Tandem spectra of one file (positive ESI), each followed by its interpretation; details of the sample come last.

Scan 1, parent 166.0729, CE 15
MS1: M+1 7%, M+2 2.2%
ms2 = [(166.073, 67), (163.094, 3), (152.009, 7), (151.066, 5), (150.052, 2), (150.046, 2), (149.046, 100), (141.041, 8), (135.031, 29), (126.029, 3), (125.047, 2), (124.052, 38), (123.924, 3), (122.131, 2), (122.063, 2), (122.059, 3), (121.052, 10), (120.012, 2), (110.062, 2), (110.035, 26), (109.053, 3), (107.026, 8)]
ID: C6H8N5O+; most likely C6H7N5O as [M+H]+. No structure assigned. Elutes at 1.0 min.
Peak assignments: 110.035: C4H4N3O+ (C2H4N2 lost); 121.052: C5H5N4+ (CH3NO lost); 124.052: C5H6N3O+ (CH2N2 lost); 135.031: C5H3N4O+ (CH5N lost); 149.046: C6H5N4O+ (NH3 lost); 166.073: C6H8N5O+ (precursor)
Chance of each structure for C6H7N5O [M+H]+: 1-Methylguanine, Cn1c(N)nc2nc[nH]c2c1=O, p=0.28; 7-MeG, Cn1cnc2nc(N)nc(O)c21, p=0.06; 2-amino-9-methanidyl-1,9-dihydropurin-9-ium-6-one, [CH2-][NH+]1C=Nc2c1nc(N)[nH]c2=O, p=0.05; none of these, p=0.61

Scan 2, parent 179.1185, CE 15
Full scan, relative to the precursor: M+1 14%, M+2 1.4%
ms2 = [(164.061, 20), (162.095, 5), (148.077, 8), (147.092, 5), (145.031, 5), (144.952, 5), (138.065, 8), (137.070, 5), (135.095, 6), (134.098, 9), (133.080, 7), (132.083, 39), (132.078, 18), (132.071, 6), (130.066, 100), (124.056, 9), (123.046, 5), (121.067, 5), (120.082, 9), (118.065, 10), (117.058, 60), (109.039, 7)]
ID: Ion formula C10H15N2O+; adduct and structure open. Elutes at 1.2 min.
Peak assignments: 109.039: C5H5N2O+ (C5H10 lost); 118.065: C8H8N+ (C2H7NO lost); 120.082: C8H10N+ (C2H5NO lost); 130.066: C9H8N+ (CH7NO lost); 137.070: C7H9N2O+ (C3H6 lost); 147.092: C9H11N2+ (CH4O lost); 148.077: C9H10NO+ (CH5N lost)

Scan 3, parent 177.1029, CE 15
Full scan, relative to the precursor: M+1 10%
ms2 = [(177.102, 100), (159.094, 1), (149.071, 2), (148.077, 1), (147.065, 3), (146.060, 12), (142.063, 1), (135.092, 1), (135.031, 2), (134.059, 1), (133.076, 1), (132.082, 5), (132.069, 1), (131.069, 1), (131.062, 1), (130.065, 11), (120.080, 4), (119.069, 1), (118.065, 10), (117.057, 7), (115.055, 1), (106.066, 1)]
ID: C10H13N2O+; most likely C10H12N2O as [M+H]+. No structure assigned. Class: Pyridines and derivatives. Elutes at 1.5 min.
Peak assignments: 106.066: C7H8N+ (C3H5NO lost); 115.055: C9H7+ (CH6N2O lost); 118.065: C8H8N+ (C2H5NO lost); 120.080: C8H10N+ (C2H3NO lost); 130.065: C9H8N+ (CH5NO lost); 131.062: C8H7N2+ (C2H6O lost); 132.082: C9H10N+ (CH3NO lost); 133.076: C8H9N2+ (C2H4O lost); 135.092: C8H11N2+ (C2H2O lost); 146.060: C9H8NO+ (CH5N lost); 148.077: C9H10NO+ (CH3N lost); 149.071: C8H9N2O+ (C2H4 lost); 177.102: C10H13N2O+ (precursor)
Chance of each structure for C10H12N2O [M+H]+: cotinine, CN1C(=O)CCC1c1cccnc1, p=0.21; none of these, p=0.79

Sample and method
MS platform: Waters SYNAPT G2-S
